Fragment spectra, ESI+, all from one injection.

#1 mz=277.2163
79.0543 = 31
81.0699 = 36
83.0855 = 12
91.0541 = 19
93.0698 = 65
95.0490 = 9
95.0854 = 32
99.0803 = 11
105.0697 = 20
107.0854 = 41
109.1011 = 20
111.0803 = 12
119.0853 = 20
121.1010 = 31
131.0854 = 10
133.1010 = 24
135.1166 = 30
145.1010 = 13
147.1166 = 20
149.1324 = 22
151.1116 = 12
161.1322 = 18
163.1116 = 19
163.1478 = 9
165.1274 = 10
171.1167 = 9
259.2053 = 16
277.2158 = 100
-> Composition C18H29O2+; not identified further. It comes off at 4.1 min.
Fragment ions: 79.0543: C6H7+ | 81.0699: C6H9+ | 83.0855: C6H11+ | 91.0541: C7H7+ | 93.0698: C7H9+ | 95.0490: C6H7O+ | 95.0854: C7H11+ | 99.0803: C6H11O+ | 105.0697: C8H9+ | 107.0854: C8H11+ | 109.1011: C8H13+ | 111.0803: C7H11O+ | 119.0853: C9H11+ | 121.1010: C9H13+ | 131.0854: C10H11+ | 135.1166: C10H15+ | 145.1010: C11H13+ | 147.1166: C11H15+ | 149.1324: C11H17+ | 151.1116: C10H15O+ | 161.1322: C12H17+ | 163.1116: C11H15O+ | 163.1478: C12H19+ | 165.1274: C11H17O+ | 259.2053: C18H27O+ (H2O lost) | 277.2158: C18H29O2+ (precursor)

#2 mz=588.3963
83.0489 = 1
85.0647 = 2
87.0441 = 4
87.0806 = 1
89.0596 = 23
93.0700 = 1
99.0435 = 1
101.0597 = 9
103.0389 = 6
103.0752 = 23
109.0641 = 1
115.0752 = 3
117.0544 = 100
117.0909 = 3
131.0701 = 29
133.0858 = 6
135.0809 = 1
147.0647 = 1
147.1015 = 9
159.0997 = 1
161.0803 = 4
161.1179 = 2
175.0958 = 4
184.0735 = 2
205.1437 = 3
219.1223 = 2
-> Ion C27H58NO12+, likely [M+NH4]+ of C27H54O12; structure open. It comes off at 4.1 min.
Fragment ions: 87.0441: C4H7O2+ | 89.0596: C4H9O2+ | 101.0597: C5H9O2+ | 103.0389: C4H7O3+ | 103.0752: C5H11O2+ | 117.0544: C5H9O3+ | 131.0701: C6H11O3+ | 147.1015: C7H15O3+
Ranked candidates for C27H54O12 [M+NH4]+: CCOCCOCCOCCOCCOCCOCCOCCOCCOCCOCCC(=O)OC(C)(C)C: 4% | CCCCCCOCCOCCOCCOCCOCCOCCOCCOCCOCCOCC(=O)OC: 4% | CCC(C)COCCOCCOCCOCCOCCOCCOCCOCCOCCOCCC(=O)OC: 3% | CCCCOCCOCCOCCOCCOCCOCCOCCOCCOCCOCCC(=O)OCC: 3% | other: 86%

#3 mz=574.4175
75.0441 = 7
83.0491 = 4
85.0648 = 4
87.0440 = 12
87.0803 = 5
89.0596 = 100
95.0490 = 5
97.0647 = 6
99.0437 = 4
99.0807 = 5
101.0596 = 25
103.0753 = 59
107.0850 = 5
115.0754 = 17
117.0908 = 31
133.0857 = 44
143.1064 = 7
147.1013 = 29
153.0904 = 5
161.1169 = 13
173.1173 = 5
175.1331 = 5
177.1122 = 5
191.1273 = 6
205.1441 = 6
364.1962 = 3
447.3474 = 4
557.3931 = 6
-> Ion C27H60NO11+, likely [M+NH4]+ of C27H56O11; structure open. It comes off at 4.2 min.
Fragment ions: 75.0441: C3H7O2+ | 85.0648: C5H9O+ | 87.0440: C4H7O2+ | 87.0803: C5H11O+ | 89.0596: C4H9O2+ | 95.0490: C6H7O+ | 97.0647: C6H9O+ | 99.0807: C6H11O+ | 101.0596: C5H9O2+ | 103.0753: C5H11O2+ | 107.0850: C8H11+ | 115.0754: C6H11O2+ | 117.0908: C6H13O2+ | 143.1064: C8H15O2+ | 147.1013: C7H15O3+ | 153.0904: C9H13O2+ | 161.1169: C8H17O3+ | 173.1173: C9H17O3+ | 175.1331: C9H19O3+ | 177.1122: C8H17O4+ | 191.1273: C9H19O4+ | 205.1441: C10H21O4+

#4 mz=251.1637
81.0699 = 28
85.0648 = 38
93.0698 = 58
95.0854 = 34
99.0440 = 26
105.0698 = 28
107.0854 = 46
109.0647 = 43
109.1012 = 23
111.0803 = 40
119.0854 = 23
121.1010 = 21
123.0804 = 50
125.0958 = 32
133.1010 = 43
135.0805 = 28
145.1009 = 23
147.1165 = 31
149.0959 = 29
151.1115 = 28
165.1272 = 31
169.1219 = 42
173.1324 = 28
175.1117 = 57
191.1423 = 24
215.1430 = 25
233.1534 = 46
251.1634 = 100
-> Ion C15H23O3+, likely [M+H]+ of C15H22O3; structure open. It comes off at 4.2 min.
Fragment ions: 81.0699: C6H9+ | 85.0648: C5H9O+ | 93.0698: C7H9+ | 95.0854: C7H11+ | 99.0440: C5H7O2+ | 105.0698: C8H9+ | 107.0854: C8H11+ | 109.0647: C7H9O+ | 109.1012: C8H13+ | 111.0803: C7H11O+ | 119.0854: C9H11+ | 121.1010: C9H13+ | 123.0804: C8H11O+ | 125.0958: C8H13O+ | 135.0805: C9H11O+ | 145.1009: C11H13+ | 147.1165: C11H15+ | 149.0959: C10H13O+ | 151.1115: C10H15O+ | 165.1272: C11H17O+ (C4H6O2 lost) | 169.1219: C10H17O2+ (C5H6O lost) | 173.1324: C13H17+ (C2H6O3 lost) | 175.1117: C12H15O+ (C3H8O2 lost) | 191.1423: C13H19O+ (C2H4O2 lost) | 215.1430: C15H19O+ (2 H2O lost) | 233.1534: C15H21O2+ (H2O lost) | 251.1634: C15H23O3+ (precursor)

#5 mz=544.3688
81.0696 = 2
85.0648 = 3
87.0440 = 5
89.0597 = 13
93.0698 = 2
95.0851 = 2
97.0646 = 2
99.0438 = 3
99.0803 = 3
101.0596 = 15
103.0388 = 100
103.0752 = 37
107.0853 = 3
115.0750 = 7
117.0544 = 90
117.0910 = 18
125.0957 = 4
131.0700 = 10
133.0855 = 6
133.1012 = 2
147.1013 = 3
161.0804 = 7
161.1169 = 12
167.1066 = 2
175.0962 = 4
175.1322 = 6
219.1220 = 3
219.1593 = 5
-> Ion C25H54NO11+, likely [M+NH4]+ of C25H50O11; structure open. It comes off at 4.2 min.
Fragment ions: 87.0440: C4H7O2+ | 89.0597: C4H9O2+ | 101.0596: C5H9O2+ | 103.0388: C4H7O3+ | 103.0752: C5H11O2+ | 115.0750: C6H11O2+ | 117.0544: C5H9O3+ | 117.0910: C6H13O2+ | 125.0957: C8H13O+ | 131.0700: C6H11O3+ | 161.0804: C7H13O4+ | 161.1169: C8H17O3+ | 175.0962: C8H15O4+ | 175.1322: C9H19O3+ | 219.1593: C11H23O4+

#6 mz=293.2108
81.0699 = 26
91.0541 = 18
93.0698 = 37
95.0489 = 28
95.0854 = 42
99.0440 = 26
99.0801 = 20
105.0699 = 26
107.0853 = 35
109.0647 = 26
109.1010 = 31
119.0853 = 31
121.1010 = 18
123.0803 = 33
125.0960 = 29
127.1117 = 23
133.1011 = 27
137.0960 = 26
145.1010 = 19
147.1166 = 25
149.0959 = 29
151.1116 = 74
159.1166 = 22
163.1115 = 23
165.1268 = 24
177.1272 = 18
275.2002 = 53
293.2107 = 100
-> Composition C18H29O3+; not identified further. It comes off at 4.2 min.
Fragment ions: 81.0699: C6H9+ | 91.0541: C7H7+ | 93.0698: C7H9+ | 95.0489: C6H7O+ | 95.0854: C7H11+ | 99.0440: C5H7O2+ | 99.0801: C6H11O+ | 105.0699: C8H9+ | 107.0853: C8H11+ | 109.0647: C7H9O+ | 109.1010: C8H13+ | 119.0853: C9H11+ | 121.1010: C9H13+ | 123.0803: C8H11O+ | 125.0960: C8H13O+ | 127.1117: C8H15O+ | 137.0960: C9H13O+ | 145.1010: C11H13+ | 147.1166: C11H15+ | 149.0959: C10H13O+ | 151.1116: C10H15O+ | 159.1166: C12H15+ | 163.1115: C11H15O+ | 165.1268: C11H17O+ | 177.1272: C12H17O+ | 275.2002: C18H27O2+ (H2O lost) | 293.2107: C18H29O3+ (precursor)

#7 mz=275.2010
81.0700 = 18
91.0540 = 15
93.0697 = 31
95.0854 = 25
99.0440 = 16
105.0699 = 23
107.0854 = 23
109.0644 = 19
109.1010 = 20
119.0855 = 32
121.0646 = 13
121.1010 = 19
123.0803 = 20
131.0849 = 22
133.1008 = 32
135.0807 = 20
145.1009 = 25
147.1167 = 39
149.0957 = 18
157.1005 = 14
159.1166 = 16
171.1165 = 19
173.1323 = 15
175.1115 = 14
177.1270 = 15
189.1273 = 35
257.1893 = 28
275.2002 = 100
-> Composition C18H27O2+; not identified further. It comes off at 4.2 min.
Fragment ions: 81.0700: C6H9+ | 91.0540: C7H7+ | 93.0697: C7H9+ | 95.0854: C7H11+ | 99.0440: C5H7O2+ | 105.0699: C8H9+ | 107.0854: C8H11+ | 109.0644: C7H9O+ | 109.1010: C8H13+ | 119.0855: C9H11+ | 121.0646: C8H9O+ | 121.1010: C9H13+ | 123.0803: C8H11O+ | 131.0849: C10H11+ | 135.0807: C9H11O+ | 145.1009: C11H13+ | 147.1167: C11H15+ | 149.0957: C10H13O+ | 157.1005: C12H13+ | 159.1166: C12H15+ | 171.1165: C13H15+ | 173.1323: C13H17+ | 175.1115: C12H15O+ | 177.1270: C12H17O+ (C6H10O lost) | 189.1273: C13H17O+ (C5H10O lost) | 257.1893: C18H25O+ (H2O lost) | 275.2002: C18H27O2+ (precursor)

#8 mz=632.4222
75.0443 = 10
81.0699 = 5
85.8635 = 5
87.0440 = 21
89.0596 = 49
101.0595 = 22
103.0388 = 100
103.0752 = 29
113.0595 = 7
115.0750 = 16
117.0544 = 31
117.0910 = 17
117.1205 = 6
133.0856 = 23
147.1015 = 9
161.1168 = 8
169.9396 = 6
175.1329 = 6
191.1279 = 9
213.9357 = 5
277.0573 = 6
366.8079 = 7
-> Ion C29H62NO13+, likely [M+NH4]+ of C29H58O13; structure open. It comes off at 4.3 min.
Fragment ions: 75.0443: C3H7O2+ | 81.0699: C6H9+ | 87.0440: C4H7O2+ | 89.0596: C4H9O2+ | 101.0595: C5H9O2+ | 103.0388: C4H7O3+ | 103.0752: C5H11O2+ | 113.0595: C6H9O2+ | 115.0750: C6H11O2+ | 117.0544: C5H9O3+ | 117.0910: C6H13O2+ | 147.1015: C7H15O3+ | 161.1168: C8H17O3+ | 175.1329: C9H19O3+ | 191.1279: C9H19O4+

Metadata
Species named by the depositors: Homo sapiens
Mass spectrometer: Q Exactive
Extract: ethanol
Material: surface swab
Setting: house
Title: Homechem LCMS data
Keywords: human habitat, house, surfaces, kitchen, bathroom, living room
